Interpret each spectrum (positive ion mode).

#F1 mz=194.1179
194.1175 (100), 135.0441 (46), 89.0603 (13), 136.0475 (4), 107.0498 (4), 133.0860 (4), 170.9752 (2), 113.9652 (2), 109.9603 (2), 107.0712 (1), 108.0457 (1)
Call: Ion formula C11H16NO2+; adduct and structure open. RT 2.6 min.
Peaks:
194.1175: C11H16NO2+ (precursor)
135.0441: C8H7O2+ loss of C3H9N
107.0498: C7H7O+ loss of C4H9NO

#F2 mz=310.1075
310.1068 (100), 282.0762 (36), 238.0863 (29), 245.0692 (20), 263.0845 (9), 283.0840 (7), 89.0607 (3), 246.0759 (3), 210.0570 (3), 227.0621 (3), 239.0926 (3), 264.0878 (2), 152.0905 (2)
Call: Level 4: C18H16NO4+. RT 2.8 min.
Peaks:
310.1068: C18H16NO4+ (precursor)
283.0840: C16H13NO4+•
282.0762: C16H12NO4+ loss of C2H4
246.0759: C13H12NO4+ loss of C5H4
245.0692: C13H11NO4+•
238.0863: C15H12NO2+ loss of C3H4O2

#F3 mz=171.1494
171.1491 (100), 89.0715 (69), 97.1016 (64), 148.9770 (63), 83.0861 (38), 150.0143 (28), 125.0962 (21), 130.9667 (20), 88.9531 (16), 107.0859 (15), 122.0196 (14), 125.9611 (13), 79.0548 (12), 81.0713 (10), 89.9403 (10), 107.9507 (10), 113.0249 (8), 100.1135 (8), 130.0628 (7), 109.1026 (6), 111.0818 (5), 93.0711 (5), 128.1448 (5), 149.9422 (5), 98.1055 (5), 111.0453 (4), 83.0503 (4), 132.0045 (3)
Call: Likely formula C9H18N2O ([M+H]+, ion C9H19N2O+). RT 2.9 min.
Structure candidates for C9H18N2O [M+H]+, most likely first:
1-Cyclohexyl-3-ethylurea, CCNC(=O)NC1CCCCC1: 0.13
not listed: 0.87
Peaks:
171.1491: C9H19N2O+ (precursor)
125.0962: C8H13O+ loss of CH6N2
107.0859: C8H11+ loss of CH8N2O
97.1016: C7H13+ loss of C2H6N2O
89.0715: C3H9N2O+ loss of C6H10
83.0861: C6H11+ loss of C3H8N2O
83.0503: C5H7O+ loss of C4H12N2
79.0548: C6H7+ loss of C3H12N2O

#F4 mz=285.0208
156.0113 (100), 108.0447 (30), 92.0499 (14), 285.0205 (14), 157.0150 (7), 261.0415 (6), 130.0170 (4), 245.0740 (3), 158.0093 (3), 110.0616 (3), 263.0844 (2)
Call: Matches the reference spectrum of Sulfachloropyridazine. Formula C10H9ClN4O2S, ion [M+H]+, structure n1nc(NS(=O)(=O)c2ccc(N)cc2)ccc1Cl. The isomer Sulfaclozine (Nc1ccc(S(=O)(=O)Nc2cncc(Cl)n2)cc1) fits about as well. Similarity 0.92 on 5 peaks. RT 2.9 min.
Peaks:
285.0205: C10H10ClN4O2S+ (precursor)
156.0113: C6H6NO2S+ loss of C4H4ClN3
130.0170: C4H5ClN3+ loss of C6H5NO2S
108.0447: C6H6NO+ loss of C4H4ClN3OS
92.0499: C6H6N+ loss of C4H4ClN3O2S

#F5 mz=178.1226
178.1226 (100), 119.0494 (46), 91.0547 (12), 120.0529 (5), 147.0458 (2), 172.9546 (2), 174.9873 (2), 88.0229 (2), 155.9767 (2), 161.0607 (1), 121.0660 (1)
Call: Ion formula C11H16NO+; adduct and structure open. RT 2.4 min.
Peaks:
178.1226: C11H16NO+ (precursor)
119.0494: C8H7O+ loss of C3H9N
91.0547: C7H7+ loss of C4H9NO

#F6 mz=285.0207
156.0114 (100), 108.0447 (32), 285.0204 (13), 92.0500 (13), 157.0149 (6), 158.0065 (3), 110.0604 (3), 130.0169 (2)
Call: Level 2: Sulfachloropyridazine | C10H9ClN4O2S | [M+H]+ | Nc1ccc(S(=O)(=O)Nc2ccc(Cl)nn2)cc1 The spectrum does not separate it from Sulfaclozine (Nc1ccc(S(=O)(=O)Nc2cncc(Cl)n2)cc1). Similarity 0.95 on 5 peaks. RT 2.7 min.
Peaks:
285.0204: C10H10ClN4O2S+ (precursor)
156.0114: C6H6NO2S+ loss of C4H4ClN3
130.0169: C4H5ClN3+ loss of C6H5NO2S
110.0604: C6H8NO+ loss of C4H2ClN3OS
108.0447: C6H6NO+ loss of C4H4ClN3OS
92.0500: C6H6N+ loss of C4H4ClN3O2S

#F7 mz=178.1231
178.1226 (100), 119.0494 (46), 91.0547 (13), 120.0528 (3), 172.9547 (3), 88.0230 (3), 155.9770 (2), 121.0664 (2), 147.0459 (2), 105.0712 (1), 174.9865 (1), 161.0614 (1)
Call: Ion formula C11H16NO+; adduct and structure open. RT 2.6 min.
Peaks:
178.1226: C11H16NO+ (precursor)
119.0494: C8H7O+ loss of C3H9N
91.0547: C7H7+ loss of C4H9NO

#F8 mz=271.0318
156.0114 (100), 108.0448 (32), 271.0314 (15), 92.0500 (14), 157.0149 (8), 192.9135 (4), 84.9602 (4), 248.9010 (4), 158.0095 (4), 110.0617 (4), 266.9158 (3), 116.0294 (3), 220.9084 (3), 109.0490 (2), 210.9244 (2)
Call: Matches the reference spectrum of sulfamethizole. Formula C9H10N4O2S2, ion [M+H]+, structure Cc1nnc(NS(=O)(=O)c2ccc(N)cc2)s1. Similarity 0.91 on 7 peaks. RT 2.7 min.
Peaks:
271.0314: C9H11N4O2S2+ (precursor)
158.0095: C6H8NS2+ loss of C3H3N3O2
156.0114: C6H6NO2S+ loss of C3H5N3S
108.0448: C6H6NO+ loss of C3H5N3OS2
92.0500: C6H6N+ loss of C3H5N3O2S2

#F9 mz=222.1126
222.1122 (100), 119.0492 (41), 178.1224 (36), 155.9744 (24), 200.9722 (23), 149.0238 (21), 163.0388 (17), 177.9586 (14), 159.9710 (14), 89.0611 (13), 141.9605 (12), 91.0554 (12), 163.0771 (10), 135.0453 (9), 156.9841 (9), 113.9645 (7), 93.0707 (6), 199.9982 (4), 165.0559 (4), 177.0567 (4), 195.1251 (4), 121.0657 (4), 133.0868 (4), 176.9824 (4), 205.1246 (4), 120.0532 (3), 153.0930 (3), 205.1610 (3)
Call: Ion formula C12H16NO3+; adduct and structure open. RT 2.5 min.
Peaks:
222.1122: C12H16NO3+ (precursor)
178.1224: C11H16NO+ loss of CO2
165.0559: C9H9O3+ loss of C3H7N
163.0388: C9H7O3+ loss of C3H9N
149.0238: C8H5O3+ loss of C4H11N
135.0453: C8H7O2+ loss of C4H9NO
121.0657: C8H9O+ loss of C4H7NO2
119.0492: C8H7O+ loss of C4H9NO2
93.0707: C7H9+ loss of C5H7NO3
91.0554: C7H7+ loss of C5H9NO3

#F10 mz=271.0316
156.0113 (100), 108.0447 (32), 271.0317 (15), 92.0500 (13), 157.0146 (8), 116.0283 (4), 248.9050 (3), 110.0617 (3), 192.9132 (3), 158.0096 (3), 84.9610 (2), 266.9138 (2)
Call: Level 2: sulfamethizole | C9H10N4O2S2 | [M+H]+ | Cc1nnc(NS(=O)(=O)c2ccc(N)cc2)s1. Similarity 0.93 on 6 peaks. RT 2.6 min.
Peaks:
271.0317: C9H11N4O2S2+ (precursor)
158.0096: C6H8NS2+ loss of C3H3N3O2
156.0113: C6H6NO2S+ loss of C3H5N3S
116.0283: C3H6N3S+ loss of C6H5NO2S
108.0447: C6H6NO+ loss of C3H5N3OS2
92.0500: C6H6N+ loss of C3H5N3O2S2

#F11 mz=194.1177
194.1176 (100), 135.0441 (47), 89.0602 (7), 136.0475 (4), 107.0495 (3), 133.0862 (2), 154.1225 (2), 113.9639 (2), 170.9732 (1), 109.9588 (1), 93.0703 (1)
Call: Ion formula C11H16NO2+; adduct and structure open. RT 2.5 min.
Peaks:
194.1176: C11H16NO2+ (precursor)
135.0441: C8H7O2+ loss of C3H9N
107.0495: C7H7O+ loss of C4H9NO

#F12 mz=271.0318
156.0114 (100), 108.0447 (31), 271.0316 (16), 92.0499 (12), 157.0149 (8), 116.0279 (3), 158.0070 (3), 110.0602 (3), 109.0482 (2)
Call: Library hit: sulfamethizole; C9H10N4O2S2; [M+H]+; O=S(=O)(Nc1nnc(C)s1)c1ccc(N)cc1. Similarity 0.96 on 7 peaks. RT 2.4 min.
Peaks:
271.0316: C9H11N4O2S2+ (precursor)
156.0114: C6H6NO2S+ loss of C3H5N3S
116.0279: C3H6N3S+ loss of C6H5NO2S
108.0447: C6H6NO+ loss of C3H5N3OS2
92.0499: C6H6N+ loss of C3H5N3O2S2

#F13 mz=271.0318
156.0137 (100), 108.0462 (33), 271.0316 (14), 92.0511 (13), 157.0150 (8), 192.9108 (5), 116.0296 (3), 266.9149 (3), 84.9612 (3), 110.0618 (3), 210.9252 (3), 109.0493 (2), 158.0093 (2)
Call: Putatively sulfamethizole (C9H10N4O2S2, [M+H]+): Cc1nnc(NS(=O)(=O)c2ccc(N)cc2)s1 Regioisomers cannot be ruled out by MS2. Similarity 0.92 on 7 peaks. RT 2.8 min.
Peaks:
271.0316: C9H11N4O2S2+ (precursor)
158.0093: C6H8NS2+ loss of C3H3N3O2

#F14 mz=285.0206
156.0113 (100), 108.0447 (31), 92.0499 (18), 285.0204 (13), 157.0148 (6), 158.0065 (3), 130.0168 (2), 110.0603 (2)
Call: Neutral formula C10H9ClN4O2S ([M+H]+); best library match Sulfachloropyridazine, SMILES Nc1ccc(S(=O)(=O)Nc2ccc(Cl)nn2)cc1. The spectrum does not separate it from Sulfaclozine (Nc1ccc(S(=O)(=O)Nc2cncc(Cl)n2)cc1). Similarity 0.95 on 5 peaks. RT 2.6 min.
Peaks:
285.0204: C10H10ClN4O2S+ (precursor)
156.0113: C6H6NO2S+ loss of C4H4ClN3
130.0168: C4H5ClN3+ loss of C6H5NO2S
110.0603: C6H8NO+ loss of C4H2ClN3OS
108.0447: C6H6NO+ loss of C4H4ClN3OS
92.0499: C6H6N+ loss of C4H4ClN3O2S

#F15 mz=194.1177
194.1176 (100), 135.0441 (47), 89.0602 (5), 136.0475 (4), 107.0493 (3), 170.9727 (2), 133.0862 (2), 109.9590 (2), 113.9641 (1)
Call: Ion formula C11H16NO2+; adduct and structure open. RT 2.7 min.
Peaks:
194.1176: C11H16NO2+ (precursor)
135.0441: C8H7O2+ loss of C3H9N
107.0493: C7H7O+ loss of C4H9NO

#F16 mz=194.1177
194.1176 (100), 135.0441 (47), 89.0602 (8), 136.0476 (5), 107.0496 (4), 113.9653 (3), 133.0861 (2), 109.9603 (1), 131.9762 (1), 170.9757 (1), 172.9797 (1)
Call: Ion formula C11H16NO2+; adduct and structure open. RT 2.9 min.
Peaks:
194.1176: C11H16NO2+ (precursor)
135.0441: C8H7O2+ loss of C3H9N
107.0496: C7H7O+ loss of C4H9NO

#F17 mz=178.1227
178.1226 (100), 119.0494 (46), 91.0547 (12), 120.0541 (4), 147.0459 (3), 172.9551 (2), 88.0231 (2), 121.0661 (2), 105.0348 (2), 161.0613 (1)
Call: Ion formula C11H16NO+; adduct and structure open. RT 2.8 min.
Peaks:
178.1226: C11H16NO+ (precursor)
119.0494: C8H7O+ loss of C3H9N
91.0547: C7H7+ loss of C4H9NO

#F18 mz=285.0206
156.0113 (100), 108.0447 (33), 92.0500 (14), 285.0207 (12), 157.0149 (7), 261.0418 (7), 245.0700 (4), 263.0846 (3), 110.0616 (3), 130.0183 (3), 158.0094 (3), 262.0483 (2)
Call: Neutral formula C10H9ClN4O2S ([M+H]+); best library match Sulfachloropyridazine, SMILES Nc1ccc(S(=O)(=O)Nc2ccc(Cl)nn2)cc1. The spectrum does not separate it from Sulfaclozine (Nc1ccc(S(=O)(=O)Nc2cncc(Cl)n2)cc1). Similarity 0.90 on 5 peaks. RT 2.8 min.
Peaks:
285.0207: C10H10ClN4O2S+ (precursor)
156.0113: C6H6NO2S+ loss of C4H4ClN3
108.0447: C6H6NO+ loss of C4H4ClN3OS
92.0500: C6H6N+ loss of C4H4ClN3O2S

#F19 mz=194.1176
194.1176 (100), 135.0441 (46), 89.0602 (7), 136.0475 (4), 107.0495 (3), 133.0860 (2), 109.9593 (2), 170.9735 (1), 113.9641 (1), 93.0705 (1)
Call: Ion formula C11H16NO2+; adduct and structure open. RT 2.4 min.
Peaks:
194.1176: C11H16NO2+ (precursor)
135.0441: C8H7O2+ loss of C3H9N
107.0495: C7H7O+ loss of C4H9NO

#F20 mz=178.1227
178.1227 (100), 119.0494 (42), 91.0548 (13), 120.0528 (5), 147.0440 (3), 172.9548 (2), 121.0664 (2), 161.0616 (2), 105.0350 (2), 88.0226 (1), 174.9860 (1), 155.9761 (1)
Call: Ion formula C11H16NO+; adduct and structure open. RT 2.7 min.
Peaks:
178.1227: C11H16NO+ (precursor)
119.0494: C8H7O+ loss of C3H9N
91.0548: C7H7+ loss of C4H9NO

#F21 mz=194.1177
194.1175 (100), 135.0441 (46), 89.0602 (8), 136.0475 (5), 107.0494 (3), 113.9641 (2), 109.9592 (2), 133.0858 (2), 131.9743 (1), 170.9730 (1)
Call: Ion formula C11H16NO2+; adduct and structure open. RT 2.8 min.
Peaks:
194.1175: C11H16NO2+ (precursor)
135.0441: C8H7O2+ loss of C3H9N
107.0494: C7H7O+ loss of C4H9NO

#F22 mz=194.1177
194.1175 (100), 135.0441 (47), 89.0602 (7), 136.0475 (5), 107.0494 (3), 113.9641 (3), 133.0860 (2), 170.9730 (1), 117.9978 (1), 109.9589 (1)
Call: Ion formula C11H16NO2+; adduct and structure open. RT 2.8 min.
Peaks:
194.1175: C11H16NO2+ (precursor)
135.0441: C8H7O2+ loss of C3H9N
107.0494: C7H7O+ loss of C4H9NO

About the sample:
Acquired on: Q Exactive
Preparation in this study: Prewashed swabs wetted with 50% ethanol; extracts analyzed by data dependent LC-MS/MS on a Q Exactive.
Run details: run type: pooled QC
Title: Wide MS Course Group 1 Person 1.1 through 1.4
